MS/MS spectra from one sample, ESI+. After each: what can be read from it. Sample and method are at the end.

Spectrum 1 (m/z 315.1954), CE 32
131.0852	11 (C10H11+)
159.0802	14 (C11H11O+)
173.0959	13 (C12H13O+)
185.0964	17 (C13H13O+)
199.1118	12 (C14H15O+)
213.1265	19
217.1228	12 (C14H17O2+)
279.1754	16 (C20H23O+)
297.1841	51 (C20H25O2+)
315.1956	100 (C20H27O3+ (precursor))
Annotation: Ion formula C20H27O3+; adduct and structure open. May be an in-source fragment. Eluted at 12.2 min.

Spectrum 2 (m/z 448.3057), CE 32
120.0809	2 (C8H10N+)
176.1425	1 (C12H18N+)
202.1592	1 (C14H20N+)
208.1344	2
222.1480	8 (C13H20NO2+)
348.2191	2
378.1055	2
402.2997	6 (C25H40NO3+)
430.2964	3 (C26H40NO4+)
448.3064	100 (C26H42NO5+ (precursor))
Annotation: Ion formula C26H42NO5+; adduct and structure open. Eluted at 12.1 min.

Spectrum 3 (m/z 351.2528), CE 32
81.0697	20 (C6H9+)
93.0700	27 (C7H9+)
95.0853	19 (C7H11+)
149.1328	20 (C11H17+)
161.1327	19 (C12H17+)
273.2241	19
291.2334	23
301.2162	100 (C20H29O2+)
319.2269	67 (C20H31O3+)
333.2440	53
Annotation: Ion formula C21H35O4+; adduct and structure open. Eluted at 12.1 min.

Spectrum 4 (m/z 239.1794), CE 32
84.9598	21
141.0695	18 (C11H9+)
155.0854	66 (C12H11+)
169.1008	100 (C13H13+)
183.1169	30 (C14H15+)
197.1318	19 (C15H17+)
209.0655	9
224.9688	21
225.0423	52
227.0204	13
Annotation: Ion formula C18H23+; adduct and structure open. Eluted at 12.1 min.

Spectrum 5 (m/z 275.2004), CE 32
81.0700	10 (C6H9+)
105.0700	17 (C8H9+)
119.0862	12 (C9H11+)
131.0867	9
133.1007	11 (C10H13+)
145.1013	11 (C11H13+)
147.1165	15 (C11H15+)
159.1180	12
257.1877	11
275.2014	100 (C18H27O2+ (precursor))
Annotation: Ion formula C18H27O2+; adduct and structure open. Class: Fatty Acyls. Eluted at 12.0 min.

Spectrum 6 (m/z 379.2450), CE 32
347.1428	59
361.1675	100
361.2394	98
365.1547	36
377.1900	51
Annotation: Not annotated. Eluted at 12.3 min.

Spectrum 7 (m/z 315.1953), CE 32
159.0816	10 (C11H11O+)
185.0977	14
199.1118	10 (C14H15O+)
213.1259	9
269.1075	13
279.1752	10 (C20H23O+)
287.1181	21
297.1848	36 (C20H25O2+)
301.0658	14
315.1974	100 (C20H27O3+ (precursor))
Annotation: Ion formula C20H27O3+; adduct and structure open. Eluted at 12.3 min.

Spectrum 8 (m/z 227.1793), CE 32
117.0701	2 (C9H9+)
129.0700	11 (C10H9+)
131.0858	2 (C10H11+)
143.0856	13 (C11H11+)
145.1012	3 (C11H13+)
157.1013	27 (C12H13+)
159.1166	2 (C12H15+)
171.1168	43 (C13H15+)
185.1322	16 (C14H17+)
227.1802	100 (C17H23+ (precursor))
Annotation: Ion formula C17H23+; adduct and structure open. Eluted at 12.2 min.

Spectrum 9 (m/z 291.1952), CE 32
105.0698	35 (C8H9+)
119.0855	42 (C9H11+)
133.1013	27 (C10H13+)
147.0806	31 (C10H11O+)
161.0954	24 (C11H13O+)
245.1896	53 (C17H25O+)
247.2056	55 (C17H27O+)
263.1995	28
273.1843	71 (C18H25O2+)
291.1943	100 (C18H27O3+ (precursor))
Annotation: Ion formula C18H27O3+; adduct and structure open. Eluted at 12.2 min.

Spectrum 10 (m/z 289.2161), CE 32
93.0700	15 (C7H9+)
105.0700	7 (C8H9+)
107.0866	7 (C8H11+)
121.0653	8 (C8H9O+)
131.0853	7 (C10H11+)
159.1166	8 (C12H15+)
191.1431	24 (C13H19O+)
261.2220	24 (C18H29O+)
271.2151	12
289.2161	100 (C19H29O2+ (precursor))
Annotation: Ion formula C19H29O2+; adduct and structure open. May be an in-source fragment. Eluted at 12.1 min.

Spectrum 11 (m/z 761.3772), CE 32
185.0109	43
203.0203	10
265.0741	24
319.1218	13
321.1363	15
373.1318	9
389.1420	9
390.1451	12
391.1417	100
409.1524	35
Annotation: No confident match or formula. Eluted at 12.2 min.

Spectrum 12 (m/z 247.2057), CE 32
93.0700	8 (C7H9+)
121.1014	17 (C9H13+)
131.0854	7 (C10H11+)
133.1011	10 (C10H13+)
135.1166	7 (C10H15+)
145.1014	8 (C11H13+)
149.0962	7 (C10H13O+)
219.0910	12
229.1953	16 (C17H25+)
247.2062	100 (C17H27O+ (precursor))
Annotation: Ion formula C17H27O+; adduct and structure open. Eluted at 12.0 min.

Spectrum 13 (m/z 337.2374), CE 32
81.0700	32 (C6H9+)
93.0700	42 (C7H9+)
95.0856	38 (C7H11+)
202.8735	31
218.8672	47
220.8848	30
273.2208	29 (C19H29O+)
289.2181	39
301.2169	88 (C20H29O2+)
319.2272	100 (C20H31O3+)
Annotation: Ion formula C20H33O4+; adduct and structure open. Eluted at 12.1 min.

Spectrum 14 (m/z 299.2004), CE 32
159.0807	7 (C11H11O+)
169.1010	9 (C13H13+)
183.1170	7 (C14H15+)
201.1275	6 (C14H17O+)
211.1109	6 (C15H15O+)
215.1434	14 (C15H19O+)
239.1827	6
271.2076	6
281.1900	24 (C20H25O+)
299.2005	100 (C20H27O2+ (precursor))
Annotation: Ion formula C20H27O2+; adduct and structure open. May be an in-source fragment. Eluted at 12.2 min.

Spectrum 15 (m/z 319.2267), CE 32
67.0544	13 (C5H7+)
93.0699	12 (C7H9+)
131.0856	16 (C10H11+)
173.1327	12 (C13H17+)
185.1319	12 (C14H17+)
203.1427	19 (C14H19O+)
273.2224	19 (C19H29O+)
283.2058	19 (C20H27O+)
301.2161	100 (C20H29O2+)
319.2271	77 (C20H31O3+ (precursor))
Annotation: Ion formula C20H31O3+; adduct and structure open. Eluted at 12.1 min.

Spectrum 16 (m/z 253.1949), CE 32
141.0699	7 (C11H9+)
143.0852	2 (C11H11+)
155.0856	11 (C12H11+)
157.1014	3 (C12H13+)
169.1011	18 (C13H13+)
171.1171	3 (C13H15+)
183.1167	21 (C14H15+)
197.1323	15 (C15H17+)
211.1483	8 (C16H19+)
253.1964	100 (C19H25+ (precursor))
Annotation: Ion formula C19H25+; adduct and structure open. Eluted at 12.2 min.

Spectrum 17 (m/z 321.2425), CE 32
67.0545	24 (C5H7+)
95.0858	19 (C7H11+)
105.0705	16 (C8H9+)
107.0863	16 (C8H11+)
109.1013	27 (C8H13+)
133.1018	19 (C10H13+)
205.1602	13
285.2227	17
303.2317	100 (C20H31O2+)
321.2427	71 (C20H33O3+ (precursor))
Annotation: Ion formula C20H33O3+; adduct and structure open. Eluted at 12.0 min.

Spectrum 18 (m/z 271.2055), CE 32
131.0856	9 (C10H11+)
145.1017	7 (C11H13+)
169.1011	8 (C13H13+)
173.0970	13 (C12H13O+)
183.1170	9 (C14H15+)
187.1124	11 (C13H15O+)
187.1496	11
201.1275	6 (C14H17O+)
253.1959	13 (C19H25+)
271.2074	100 (C19H27O+ (precursor))
Annotation: Ion formula C19H27O+; adduct and structure open. May be an in-source fragment. Eluted at 12.2 min.

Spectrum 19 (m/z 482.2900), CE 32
91.0543	2 (C7H7+)
120.0810	1 (C8H10N+)
196.1122	1 (C14H14N+)
210.1281	2 (C15H16N+)
234.1485	1 (C14H20NO2+)
242.1187	4 (C15H16NO2+)
256.1333	9 (C16H18NO2+)
436.2846	8 (C28H38NO3+)
464.2782	3 (C29H38NO4+)
482.2902	100 (C29H40NO5+ (precursor))
Annotation: Ion formula C29H40NO5+; adduct and structure open. Eluted at 12.3 min.

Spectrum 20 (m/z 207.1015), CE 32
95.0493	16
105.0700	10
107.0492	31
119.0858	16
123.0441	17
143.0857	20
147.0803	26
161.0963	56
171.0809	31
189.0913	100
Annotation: No annotation. Eluted at 12.2 min.

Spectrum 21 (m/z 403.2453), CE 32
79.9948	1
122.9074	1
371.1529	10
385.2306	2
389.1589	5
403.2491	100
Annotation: No annotation. Eluted at 12.1 min.

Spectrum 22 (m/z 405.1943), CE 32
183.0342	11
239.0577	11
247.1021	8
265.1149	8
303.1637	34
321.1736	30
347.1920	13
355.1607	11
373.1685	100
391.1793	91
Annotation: Unknown. Eluted at 12.2 min.

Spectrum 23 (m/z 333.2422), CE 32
67.0545	10 (C5H7+)
105.0701	11 (C8H9+)
131.0860	18 (C10H11+)
173.1323	14 (C13H17+)
185.1339	11
203.1433	13 (C14H19O+)
273.2234	13
283.2056	16 (C20H27O+)
301.2162	100 (C20H29O2+)
315.1904	13
Annotation: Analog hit: Prostaglandin A1 | CCCCCC(O)C=CC1C=CC(=O)C1CCCCCCC(=O)O | [M+H-H2O]+ | delta +14.0157 | +CH2. Ion formula C21H33O3+. Likely change: one more CH2 (methylated form or homolog). Treat the relationship as a lead only. Eluted at 12.1 min.

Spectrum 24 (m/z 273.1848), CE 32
105.0699	33 (C8H9+)
119.0857	30 (C9H11+)
129.0702	32 (C10H9+)
131.0858	28 (C10H11+)
143.0856	32 (C11H11+)
157.1013	52 (C12H13+)
171.1167	59 (C13H15+)
185.1333	30 (C14H17+)
203.1441	30 (C14H19O+)
227.1792	100 (C17H23+)
Annotation: Ion formula C18H25O2+; adduct and structure open. May be an in-source fragment. Eluted at 12.1 min.

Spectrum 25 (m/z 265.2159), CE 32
67.0544	49 (C5H7+)
81.0699	63 (C6H9+)
93.0700	51 (C7H9+)
95.0857	49 (C7H11+)
107.0856	56 (C8H11+)
121.1014	73 (C9H13+)
135.1165	34 (C10H15+)
149.0968	59 (C10H13O+)
163.1126	37 (C11H15O+)
265.2170	100 (C17H29O2+ (precursor))
Annotation: Ion formula C17H29O2+; adduct and structure open. Class: Fatty Acyls. Eluted at 12.2 min.

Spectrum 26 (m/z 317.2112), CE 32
145.1014	13 (C11H13+)
159.0810	11 (C11H11O+)
169.1011	12 (C13H13+)
173.0967	11 (C12H13O+)
183.1162	11 (C14H15+)
215.1438	16 (C15H19O+)
271.2061	19 (C19H27O+)
281.1897	27 (C20H25O+)
299.2004	78 (C20H27O2+)
317.2115	100 (C20H29O3+ (precursor))
Annotation: Ion formula C20H29O3+; adduct and structure open. May be an in-source fragment. Eluted at 12.2 min.

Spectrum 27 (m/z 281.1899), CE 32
155.0856	6 (C12H11+)
169.1008	7 (C13H13+)
183.0799	5 (C13H11O+)
183.1168	6 (C14H15+)
197.0956	9 (C14H13O+)
207.1169	6 (C16H15+)
211.1112	16 (C15H15O+)
225.1256	9
263.1792	10 (C20H23+)
281.1898	100 (C20H25O+ (precursor))
Annotation: Ion formula C20H25O+; adduct and structure open. Eluted at 12.2 min.

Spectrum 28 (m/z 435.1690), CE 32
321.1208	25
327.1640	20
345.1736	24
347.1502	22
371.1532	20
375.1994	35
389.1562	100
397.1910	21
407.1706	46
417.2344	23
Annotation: No confident match or formula. Eluted at 12.0 min.

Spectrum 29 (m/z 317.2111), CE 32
129.0699	23 (C10H9+)
143.0852	19 (C11H11+)
155.0861	18 (C12H11+)
169.1012	35 (C13H13+)
239.1796	35 (C18H23+)
257.1897	28 (C18H25O+)
271.2064	29 (C19H27O+)
281.1903	22 (C20H25O+)
299.2004	72 (C20H27O2+)
317.2112	100 (C20H29O3+ (precursor))
Annotation: Ion formula C20H29O3+; adduct and structure open. Eluted at 12.1 min.

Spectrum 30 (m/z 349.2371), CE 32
85.0284	27 (C4H5O2+)
145.1010	24 (C11H13+)
183.7954	24
257.1904	26 (C18H25O+)
272.9841	29
281.1894	28 (C20H25O+)
299.2004	100 (C20H27O2+)
317.2130	42
331.2205	51
Annotation: Ion formula C21H33O4+; adduct and structure open. Eluted at 12.3 min.
Candidates for C21H32O4 [M+H]+, with the chance of each: 0.20 COC12CC3C(CC(O)C4C(C)(C)CCCC34C)C(C)C1=CC(=O)O2; 0.09 Neocaesalpin E, COC12CC3C(CCC4(O)C(C)(C)CCCC34C)C(C)C1=CC(=O)O2; 0.71 none of these

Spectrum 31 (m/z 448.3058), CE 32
119.0729	2 (C8H9N+•)
165.0790	2 (C9H11NO2+•)
176.1432	2 (C12H18N+)
208.1335	2 (C12H18NO2+)
222.1491	7 (C13H20NO2+)
302.2098	2
348.2168	7 (C20H30NO4+)
402.2998	5 (C25H40NO3+)
430.2924	2
448.3059	100 (C26H42NO5+ (precursor))
Annotation: Ion formula C26H42NO5+; adduct and structure open. Eluted at 12.1 min.

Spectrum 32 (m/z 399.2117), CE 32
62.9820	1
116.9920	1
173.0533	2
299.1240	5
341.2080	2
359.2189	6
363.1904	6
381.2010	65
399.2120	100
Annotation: Unknown. Eluted at 12.1 min.

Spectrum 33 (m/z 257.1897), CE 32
129.0698	21 (C10H9+)
131.0857	8 (C10H11+)
145.1012	10 (C11H13+)
169.1010	11 (C13H13+)
173.0961	9 (C12H13O+)
173.1326	8 (C13H17+)
183.1171	9 (C14H15+)
213.1640	5 (C16H21+)
239.1804	14 (C18H23+)
257.1902	100 (C18H25O+ (precursor))
Annotation: Ion formula C18H25O+; adduct and structure open. Eluted at 12.2 min.

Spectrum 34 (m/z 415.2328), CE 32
55.0548	20 (C4H7+)
83.0855	25 (C6H11+)
97.1012	78 (C7H13+)
107.0855	17 (C8H11+)
125.0960	100 (C8H13O+)
171.1014	29 (C9H15O3+)
189.1120	79 (C9H17O4+)
227.1284	39 (C12H19O4+)
397.2213	13 (C21H33O7+)
415.2308	99 (C21H35O8+ (precursor))
Annotation: Ion formula C21H35O8+; adduct and structure open. Eluted at 12.1 min.

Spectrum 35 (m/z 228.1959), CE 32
81.0701	39 (C6H9+)
83.0855	38 (C6H11+)
95.0857	100 (C7H11+)
97.1014	27 (C7H13+)
109.1014	74 (C8H13+)
168.9250	67
175.1482	86 (C13H19+)
185.9276	45
193.1584	45 (C13H21O+)
203.9390	53
Annotation: Ion formula C13H26NO2+; adduct and structure open. Eluted at 12.0 min.

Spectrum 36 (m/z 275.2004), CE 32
91.0543	8 (C7H7+)
105.0700	9 (C8H9+)
131.0858	12 (C10H11+)
145.1013	11 (C11H13+)
147.1171	7 (C11H15+)
173.1331	7 (C13H17+)
215.1803	11 (C16H23+)
239.1788	8 (C18H23+)
257.1893	20 (C18H25O+)
275.2011	100 (C18H27O2+ (precursor))
Annotation: Ion formula C18H27O2+; adduct and structure open. Eluted at 12.2 min.

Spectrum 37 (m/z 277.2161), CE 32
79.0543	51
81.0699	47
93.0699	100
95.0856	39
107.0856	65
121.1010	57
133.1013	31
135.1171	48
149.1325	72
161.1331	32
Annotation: Unassigned. Eluted at 12.1 min.

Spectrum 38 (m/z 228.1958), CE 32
81.0697	39 (C6H9+)
83.0856	45 (C6H11+)
95.0855	97 (C7H11+)
109.1012	76 (C8H13+)
168.9250	89
175.1479	100 (C13H19+)
185.9275	53
186.9356	52
193.1591	46 (C13H21O+)
203.9387	100
Annotation: Ion formula C13H26NO2+; adduct and structure open. Eluted at 12.1 min.

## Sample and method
MS platform: Thermo Q Exactive HF-X Orbitrap
Run type: pooled QC
Sample: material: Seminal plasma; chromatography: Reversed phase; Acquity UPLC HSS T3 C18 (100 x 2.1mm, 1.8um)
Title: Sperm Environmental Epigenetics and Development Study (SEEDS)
